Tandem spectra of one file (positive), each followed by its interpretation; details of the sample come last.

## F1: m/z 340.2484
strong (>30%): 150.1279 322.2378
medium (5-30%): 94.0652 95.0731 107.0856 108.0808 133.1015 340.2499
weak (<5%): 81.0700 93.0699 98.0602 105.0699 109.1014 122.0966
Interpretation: Likely formula C19H33NO4 ([M+H]+, ion C19H34NO4+). tR 4.7 min.
Fragment ions: 81.0700: C6H9+; 93.0699: C7H9+; 94.0652: C6H8N+; 98.0602: C5H8NO+; 105.0699: C8H9+; 107.0856: C8H11+; 108.0808: C7H10N+; 109.1014: C8H13+; 122.0966: C8H12N+; 133.1015: C10H13+; 150.1279: C10H16N+; 322.2378: C19H32NO3+ (loss of H2O); 340.2499: precursor

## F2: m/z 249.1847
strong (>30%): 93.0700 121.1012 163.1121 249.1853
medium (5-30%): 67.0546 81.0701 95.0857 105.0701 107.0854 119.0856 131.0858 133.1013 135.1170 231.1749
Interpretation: Ion formula C16H25O2+; adduct and structure open. tR 4.6 min.
Fragment ions: 67.0546: C5H7+; 81.0701: C6H9+; 93.0700: C7H9+; 95.0857: C7H11+; 105.0701: C8H9+; 107.0854: C8H11+; 119.0856: C9H11+; 121.1012: C9H13+; 131.0858: C10H11+; 133.1013: C10H13+; 135.1170: C10H15+; 163.1121: C11H15O+ (loss of C5H10O); 231.1749: C16H23O+ (loss of H2O); 249.1853: precursor

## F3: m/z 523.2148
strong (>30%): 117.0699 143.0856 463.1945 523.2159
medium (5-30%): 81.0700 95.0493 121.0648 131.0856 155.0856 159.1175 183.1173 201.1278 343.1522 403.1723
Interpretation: Likely formula C24H36O11 ([M+Na]+, ion C24H36NaO11+). tR 4.7 min.
Fragment ions: 81.0700: C6H9+; 95.0493: C6H7O+; 117.0699: C9H9+; 121.0648: C8H9O+; 131.0856: C10H11+; 143.0856: C11H11+; 155.0856: C12H11+; 159.1175: C12H15+; 183.1173: C14H15+; 201.1278: C14H17O+; 343.1522: C18H24NaO5+; 403.1723: C20H28NaO7+; 463.1945: C22H32NaO9+ (loss of C2H4O2); 523.2159: precursor

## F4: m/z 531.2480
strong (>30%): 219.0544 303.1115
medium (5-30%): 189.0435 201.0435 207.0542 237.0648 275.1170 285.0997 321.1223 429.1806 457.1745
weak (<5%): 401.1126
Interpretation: Not annotated. tR 5.2 min.

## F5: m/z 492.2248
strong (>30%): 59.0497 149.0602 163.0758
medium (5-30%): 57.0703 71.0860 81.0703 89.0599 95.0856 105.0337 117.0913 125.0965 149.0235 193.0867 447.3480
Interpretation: Likely formula C25H30O9 ([M+NH4]+, ion C25H34NO9+). Class: Benzene and substituted derivatives. tR 5.4 min.
Fragment ions: 57.0703: C4H9+; 59.0497: C3H7O+; 71.0860: C5H11+; 81.0703: C6H9+; 89.0599: C4H9O2+; 95.0856: C7H11+; 105.0337: C7H5O+; 117.0913: C6H13O2+; 125.0965: C8H13O+; 149.0235: C8H5O3+; 149.0602: C9H9O2+; 163.0758: C10H11O2+; 193.0867: C11H13O3+

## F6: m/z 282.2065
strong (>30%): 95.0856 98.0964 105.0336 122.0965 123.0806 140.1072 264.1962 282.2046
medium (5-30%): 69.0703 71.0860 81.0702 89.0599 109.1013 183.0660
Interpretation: No confident match or formula. tR 5.4 min.

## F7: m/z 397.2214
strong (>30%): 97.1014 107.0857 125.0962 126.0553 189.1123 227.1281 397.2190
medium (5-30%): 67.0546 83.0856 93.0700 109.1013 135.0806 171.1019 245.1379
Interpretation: Unassigned. tR 4.6 min.

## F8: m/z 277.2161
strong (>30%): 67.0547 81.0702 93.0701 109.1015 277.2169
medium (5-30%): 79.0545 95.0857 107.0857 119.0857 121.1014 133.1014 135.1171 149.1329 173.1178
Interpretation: Ion formula C18H29O2+; adduct and structure open. tR 5.3 min.
Fragment ions: 67.0547: C5H7+; 79.0545: C6H7+; 81.0702: C6H9+; 93.0701: C7H9+; 95.0857: C7H11+; 107.0857: C8H11+; 109.1015: C8H13+; 119.0857: C9H11+; 121.1014: C9H13+; 133.1014: C10H13+; 135.1171: C10H15+; 149.1329: C11H17+; 277.2169: precursor

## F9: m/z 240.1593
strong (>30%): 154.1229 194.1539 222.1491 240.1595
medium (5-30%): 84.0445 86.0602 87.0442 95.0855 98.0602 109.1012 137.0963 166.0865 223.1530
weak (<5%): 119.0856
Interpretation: Likely formula C13H21NO3 ([M+H]+, ion C13H22NO3+). tR 4.5 min.
Fragment ions: 84.0445: C4H6NO+; 86.0602: C4H8NO+; 87.0442: C4H7O2+; 95.0855: C7H11+; 98.0602: C5H8NO+; 109.1012: C8H13+; 119.0856: C9H11+; 137.0963: C9H13O+; 154.1229: C9H16NO+ (loss of C4H6O2); 166.0865: C9H12NO2+ (loss of C4H10O); 194.1539: C12H20NO+ (loss of CH2O2); 222.1491: C13H20NO2+ (loss of H2O); 240.1595: precursor

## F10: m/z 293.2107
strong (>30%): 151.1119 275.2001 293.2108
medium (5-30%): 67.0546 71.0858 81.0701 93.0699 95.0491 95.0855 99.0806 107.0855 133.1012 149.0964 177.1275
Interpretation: Ion formula C18H29O3+; adduct and structure open. Class: Fatty Acyls. tR 4.8 min.
Fragment ions: 67.0546: C5H7+; 71.0858: C5H11+; 81.0701: C6H9+; 93.0699: C7H9+; 95.0491: C6H7O+; 95.0855: C7H11+; 99.0806: C6H11O+; 107.0855: C8H11+; 133.1012: C10H13+; 149.0964: C10H13O+; 151.1119: C10H15O+; 177.1275: C12H17O+; 275.2001: C18H27O2+ (loss of H2O); 293.2108: precursor

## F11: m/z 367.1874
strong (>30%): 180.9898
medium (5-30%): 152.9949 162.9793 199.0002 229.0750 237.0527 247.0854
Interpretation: Likely formula C16H31O7P ([M+H]+, ion C16H32O7P+). Class: Organic phosphonic acids and derivatives. tR 4.7 min.
Fragment ions: 152.9949: C3H6O5P+; 162.9793: C4H4O5P+; 180.9898: C4H6O6P+; 199.0002: C4H8O7P+; 237.0527: C8H14O6P+
Chance of each structure for C16H31O7P [M+H]+: 7% CCCCOC(=O)CC(C(=O)O)P(=O)(OCCCC)OCCCC (in silico); 5% CCCCOC(=O)CC(C(=O)OCCCC)P(=O)(OCC)OCC (in silico); 88% not listed

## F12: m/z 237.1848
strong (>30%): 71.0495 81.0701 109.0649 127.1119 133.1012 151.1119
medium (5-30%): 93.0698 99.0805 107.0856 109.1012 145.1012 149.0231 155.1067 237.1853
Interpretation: Ion formula C15H25O2+; adduct and structure open. tR 4.9 min.
Fragment ions: 71.0495: C4H7O+; 81.0701: C6H9+; 93.0698: C7H9+; 99.0805: C6H11O+; 107.0856: C8H11+; 109.0649: C7H9O+; 109.1012: C8H13+; 127.1119: C8H15O+; 133.1012: C10H13+; 151.1119: C10H15O+ (loss of C5H10O); 155.1067: C9H15O2+ (loss of C6H10); 237.1853: precursor

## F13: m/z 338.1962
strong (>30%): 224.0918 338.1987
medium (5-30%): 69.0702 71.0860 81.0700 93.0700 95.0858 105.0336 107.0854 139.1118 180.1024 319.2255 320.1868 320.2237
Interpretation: No annotation. tR 5.0 min.

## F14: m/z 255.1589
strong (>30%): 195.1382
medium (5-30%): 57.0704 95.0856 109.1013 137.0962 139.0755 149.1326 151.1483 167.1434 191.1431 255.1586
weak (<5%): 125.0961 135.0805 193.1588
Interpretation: Ion formula C14H23O4+; adduct and structure open. tR 4.8 min.
Fragment ions: 57.0704: C4H9+; 95.0856: C7H11+; 109.1013: C8H13+; 125.0961: C8H13O+; 135.0805: C9H11O+; 137.0962: C9H13O+; 139.0755: C8H11O2+; 149.1326: C11H17+; 151.1483: C11H19+; 167.1434: C11H19O+ (loss of C3H4O3); 191.1431: C13H19O+ (loss of CH2O2 + H2O); 193.1588: C13H21O+ (loss of CH2O3); 195.1382: C12H19O2+ (loss of C2H4O2); 255.1586: precursor

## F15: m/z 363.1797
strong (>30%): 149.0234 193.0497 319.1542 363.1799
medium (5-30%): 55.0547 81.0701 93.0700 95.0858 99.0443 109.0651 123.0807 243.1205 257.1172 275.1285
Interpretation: Ion formula C20H27O6+; adduct and structure open. tR 4.5 min.
Fragment ions: 55.0547: C4H7+; 81.0701: C6H9+; 93.0700: C7H9+; 95.0858: C7H11+; 99.0443: C5H7O2+; 109.0651: C7H9O+; 123.0807: C8H11O+; 149.0234: C8H5O3+; 193.0497: C10H9O4+; 257.1172: C16H17O3+; 275.1285: C16H19O4+ (loss of C4H8O2); 319.1542: C18H23O5+ (loss of C2H4O); 363.1799: precursor

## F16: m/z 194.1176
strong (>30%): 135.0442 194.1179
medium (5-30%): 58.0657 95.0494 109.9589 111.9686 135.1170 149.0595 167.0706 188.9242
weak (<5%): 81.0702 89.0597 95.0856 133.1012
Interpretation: Ion formula C11H16NO2+; adduct and structure open. tR 5.5 min.
Fragment ions: 58.0657: C3H8N+; 81.0702: C6H9+; 95.0494: C6H7O+ (loss of C5H9NO); 95.0856: C7H11+ (loss of C4H5NO2); 133.1012: C10H13+ (loss of CH3NO2); 135.0442: C8H7O2+ (loss of C3H9N); 135.1170: C10H15+ (loss of CHNO2); 149.0595: C9H9O2+ (loss of C2H7N); 194.1179: precursor

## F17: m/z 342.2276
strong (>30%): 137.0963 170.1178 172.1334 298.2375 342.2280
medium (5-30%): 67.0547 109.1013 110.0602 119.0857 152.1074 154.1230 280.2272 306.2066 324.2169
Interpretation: Ion formula C18H32NO5+; adduct and structure open. tR 4.8 min.
Fragment ions: 67.0547: C5H7+; 109.1013: C8H13+; 110.0602: C6H8NO+; 119.0857: C9H11+; 137.0963: C9H13O+; 152.1074: C9H14NO+; 154.1230: C9H16NO+; 170.1178: C9H16NO2+; 172.1334: C9H18NO2+; 280.2272: C17H30NO2+ (loss of CH2O3); 298.2375: C17H32NO3+ (loss of CO2); 306.2066: C18H28NO3+ (loss of 2 H2O); 324.2169: C18H30NO4+ (loss of H2O); 342.2280: precursor

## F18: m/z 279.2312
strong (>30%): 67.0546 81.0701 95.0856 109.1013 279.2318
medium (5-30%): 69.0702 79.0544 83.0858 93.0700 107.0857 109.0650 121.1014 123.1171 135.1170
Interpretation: Ion formula C18H31O2+; adduct and structure open. Class: Fatty Acyls. tR 4.8 min.
Fragment ions: 67.0546: C5H7+; 69.0702: C5H9+; 79.0544: C6H7+; 81.0701: C6H9+; 83.0858: C6H11+; 93.0700: C7H9+; 95.0856: C7H11+; 107.0857: C8H11+; 109.0650: C7H9O+; 109.1013: C8H13+; 121.1014: C9H13+; 123.1171: C9H15+; 135.1170: C10H15+; 279.2318: precursor

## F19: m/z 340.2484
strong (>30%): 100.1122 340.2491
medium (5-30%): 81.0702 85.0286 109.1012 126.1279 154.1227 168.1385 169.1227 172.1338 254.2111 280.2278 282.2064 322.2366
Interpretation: Ion formula C19H34NO4+; adduct and structure open. tR 5.3 min.
Fragment ions: 81.0702: C6H9+; 85.0286: C4H5O2+; 100.1122: C6H14N+; 109.1012: C8H13+; 126.1279: C8H16N+; 154.1227: C9H16NO+; 168.1385: C10H18NO+; 169.1227: C10H17O2+; 172.1338: C9H18NO2+; 254.2111: C15H28NO2+ (loss of C4H6O2); 280.2278: C17H30NO2+ (loss of C2H4O2); 282.2064: C16H28NO3+ (loss of C3H6O); 322.2366: C19H32NO3+ (loss of H2O); 340.2491: precursor

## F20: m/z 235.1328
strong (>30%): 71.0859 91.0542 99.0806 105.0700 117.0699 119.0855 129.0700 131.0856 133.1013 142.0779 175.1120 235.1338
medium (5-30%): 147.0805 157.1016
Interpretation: Ion formula C14H19O3+; adduct and structure open. tR 4.5 min.
Fragment ions: 71.0859: C5H11+; 91.0542: C7H7+; 99.0806: C6H11O+; 105.0700: C8H9+; 117.0699: C9H9+; 119.0855: C9H11+; 129.0700: C10H9+; 131.0856: C10H11+; 133.1013: C10H13+; 142.0779: C11H10+•; 147.0805: C10H11O+ (loss of C4H8O2); 157.1016: C12H13+ (loss of C2H6O3); 175.1120: C12H15O+ (loss of C2H4O2); 235.1338: precursor

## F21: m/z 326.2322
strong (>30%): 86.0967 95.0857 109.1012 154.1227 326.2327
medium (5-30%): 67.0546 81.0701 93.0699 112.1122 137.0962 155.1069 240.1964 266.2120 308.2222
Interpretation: Ion formula C18H32NO4+; adduct and structure open. tR 4.9 min.
Fragment ions: 67.0546: C5H7+; 81.0701: C6H9+; 86.0967: C5H12N+; 93.0699: C7H9+; 95.0857: C7H11+; 109.1012: C8H13+; 112.1122: C7H14N+; 137.0962: C9H13O+; 154.1227: C9H16NO+; 155.1069: C9H15O2+; 240.1964: C14H26NO2+ (loss of C4H6O2); 266.2120: C16H28NO2+ (loss of C2H4O2); 308.2222: C18H30NO3+ (loss of H2O); 326.2327: precursor

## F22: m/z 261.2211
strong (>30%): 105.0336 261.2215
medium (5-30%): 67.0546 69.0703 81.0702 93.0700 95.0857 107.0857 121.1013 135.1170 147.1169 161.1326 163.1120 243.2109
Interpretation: Ion formula C18H29O+; adduct and structure open. tR 5.2 min.
Fragment ions: 67.0546: C5H7+; 69.0703: C5H9+; 81.0702: C6H9+; 93.0700: C7H9+; 95.0857: C7H11+; 105.0336: C7H5O+; 107.0857: C8H11+; 121.1013: C9H13+; 135.1170: C10H15+; 147.1169: C11H15+; 161.1326: C12H17+; 163.1120: C11H15O+ (loss of C7H14); 243.2109: C18H27+ (loss of H2O); 261.2215: precursor

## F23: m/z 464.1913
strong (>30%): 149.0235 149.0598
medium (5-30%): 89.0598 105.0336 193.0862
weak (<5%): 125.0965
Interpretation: Likely formula C23H26O9 ([M+NH4]+, ion C23H30NO9+). Class: Benzene and substituted derivatives. tR 4.9 min.
Fragment ions: 89.0598: C4H9O2+; 105.0336: C7H5O+; 125.0965: C8H13O+; 149.0235: C8H5O3+; 149.0598: C9H9O2+; 193.0862: C11H13O3+
Chance of each structure for C23H26O9 [M+NH4]+: 23% O=C(OCCOCCOC(=O)c1ccccc1C(=O)OCCOCCO)c1ccccc1 (in silico); 77% not listed

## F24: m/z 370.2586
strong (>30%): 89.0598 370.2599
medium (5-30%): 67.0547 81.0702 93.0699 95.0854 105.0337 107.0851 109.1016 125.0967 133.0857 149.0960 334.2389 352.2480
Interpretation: Ion formula C20H36NO5+; adduct and structure open. tR 4.9 min.
Fragment ions: 67.0547: C5H7+; 81.0702: C6H9+; 93.0699: C7H9+; 95.0854: C7H11+; 105.0337: C7H5O+; 107.0851: C8H11+; 109.1016: C8H13+; 125.0967: C8H13O+; 149.0960: C10H13O+; 334.2389: C20H32NO3+ (loss of 2 H2O); 352.2480: C20H34NO4+ (loss of H2O); 370.2599: precursor

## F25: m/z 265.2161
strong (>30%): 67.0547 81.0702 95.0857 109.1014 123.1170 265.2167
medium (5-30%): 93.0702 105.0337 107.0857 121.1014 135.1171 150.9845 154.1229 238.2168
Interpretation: Ion formula C17H29O2+; adduct and structure open. tR 5.3 min.
Fragment ions: 67.0547: C5H7+; 81.0702: C6H9+; 93.0702: C7H9+; 95.0857: C7H11+; 105.0337: C7H5O+; 107.0857: C8H11+; 109.1014: C8H13+; 121.1014: C9H13+; 123.1170: C9H15+; 135.1171: C10H15+; 265.2167: precursor

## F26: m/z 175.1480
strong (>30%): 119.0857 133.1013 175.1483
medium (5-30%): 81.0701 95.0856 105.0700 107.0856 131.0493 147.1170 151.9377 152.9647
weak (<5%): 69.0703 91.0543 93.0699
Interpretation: Ion formula C13H19+; adduct and structure open. tR 5.0 min.
Fragment ions: 69.0703: C5H9+; 81.0701: C6H9+ (loss of C7H10); 91.0543: C7H7+ (loss of C6H12); 93.0699: C7H9+ (loss of C6H10); 95.0856: C7H11+ (loss of C6H8); 105.0700: C8H9+ (loss of C5H10); 107.0856: C8H11+ (loss of C5H8); 119.0857: C9H11+ (loss of C4H8); 133.1013: C10H13+ (loss of C3H6); 147.1170: C11H15+ (loss of C2H4); 175.1483: precursor
Chance of each structure for C13H20O [M+H-H2O]+: 12% 2,5,5-trimethyl-1,3,6,7-tetrahydronaphthalen-2-ol, CC1(O)CC=C2C(=CCCC2(C)C)C1; 3% CC1=CC2=CC(O)CC(C)(C)C2CC1 (in silico); 85% not listed

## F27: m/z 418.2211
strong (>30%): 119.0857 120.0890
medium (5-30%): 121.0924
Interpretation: Unassigned. tR 5.6 min.

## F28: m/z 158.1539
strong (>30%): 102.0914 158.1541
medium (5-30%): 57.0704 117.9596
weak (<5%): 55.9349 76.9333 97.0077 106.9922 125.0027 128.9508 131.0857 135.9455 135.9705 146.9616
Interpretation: Likely formula C9H19NO ([M+H]+, ion C9H20NO+). tR 4.6 min.
Fragment ions: 57.0704: C4H9+; 102.0914: C5H12NO+ (loss of C4H8); 158.1541: precursor

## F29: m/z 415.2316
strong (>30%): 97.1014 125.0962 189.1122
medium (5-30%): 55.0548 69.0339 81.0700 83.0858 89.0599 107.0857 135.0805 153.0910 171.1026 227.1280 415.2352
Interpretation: Ion formula C21H35O8+; adduct and structure open. tR 4.6 min.
Fragment ions: 55.0548: C4H7+; 69.0339: C4H5O+; 81.0700: C6H9+; 83.0858: C6H11+; 89.0599: C4H9O2+; 97.1014: C7H13+; 107.0857: C8H11+; 125.0962: C8H13O+; 135.0805: C9H11O+; 153.0910: C9H13O2+; 171.1026: C9H15O3+; 189.1122: C9H17O4+; 227.1280: C12H19O4+; 415.2352: precursor

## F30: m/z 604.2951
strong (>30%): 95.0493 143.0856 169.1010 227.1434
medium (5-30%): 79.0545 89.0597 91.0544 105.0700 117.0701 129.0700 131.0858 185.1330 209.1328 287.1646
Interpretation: Likely formula C28H42O13 ([M+NH4]+, ion C28H46NO13+). tR 5.0 min.
Fragment ions: 79.0545: C6H7+; 89.0597: C4H9O2+; 91.0544: C7H7+; 95.0493: C6H7O+; 105.0700: C8H9+; 117.0701: C9H9+; 129.0700: C10H9+; 131.0858: C10H11+; 143.0856: C11H11+; 169.1010: C13H13+; 185.1330: C14H17+; 209.1328: C16H17+; 227.1434: C16H19O+; 287.1646: C18H23O3+

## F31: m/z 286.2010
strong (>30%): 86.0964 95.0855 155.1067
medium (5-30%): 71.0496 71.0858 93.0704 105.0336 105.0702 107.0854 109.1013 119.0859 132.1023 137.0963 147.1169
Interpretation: Ion formula C15H28NO4+; adduct and structure open. Class: Carboxylic acids and derivatives. tR 4.7 min.
Fragment ions: 71.0496: C4H7O+; 71.0858: C5H11+; 86.0964: C5H12N+; 93.0704: C7H9+; 95.0855: C7H11+; 105.0336: C7H5O+; 105.0702: C8H9+; 107.0854: C8H11+; 109.1013: C8H13+; 119.0859: C9H11+; 132.1023: C6H14NO2+; 137.0963: C9H13O+; 147.1169: C11H15+; 155.1067: C9H15O2+

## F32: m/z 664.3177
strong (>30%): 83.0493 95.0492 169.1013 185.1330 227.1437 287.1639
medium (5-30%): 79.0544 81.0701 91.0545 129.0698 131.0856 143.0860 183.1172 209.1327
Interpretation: Likely formula C30H46O15 ([M+NH4]+, ion C30H50NO15+). tR 5.0 min.
Fragment ions: 79.0544: C6H7+; 81.0701: C6H9+; 83.0493: C5H7O+; 91.0545: C7H7+; 95.0492: C6H7O+; 129.0698: C10H9+; 131.0856: C10H11+; 143.0860: C11H11+; 169.1013: C13H13+; 183.1172: C14H15+; 185.1330: C14H17+; 209.1327: C16H17+; 227.1437: C16H19O+; 287.1639: C18H23O3+

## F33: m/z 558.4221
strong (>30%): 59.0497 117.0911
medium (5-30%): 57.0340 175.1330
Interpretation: C27H56O10, seen as [M+NH4]+; assigned to PPG (9), CC(O)COC(C)COC(C)COC(C)COC(C)COC(C)COC(C)COC(C)COC(C)CO. Class: Organooxygen compounds. tR 4.9 min.
Fragment ions: 57.0340: C3H5O+; 59.0497: C3H7O+; 117.0911: C6H13O2+; 175.1330: C9H19O3+
Chance of each structure for C27H56O10 [M+NH4]+: 97% PPG (9), CC(O)COC(C)COC(C)COC(C)COC(C)COC(C)COC(C)COC(C)COC(C)CO; 3% not listed

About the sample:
Mass spectrometer: Q Exactive
Run type: blank
Method: C18 RP-UHPLC Q Exactive positive
Dataset: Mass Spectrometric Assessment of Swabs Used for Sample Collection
Keywords: Swab, metabolomics, GNPS, feces
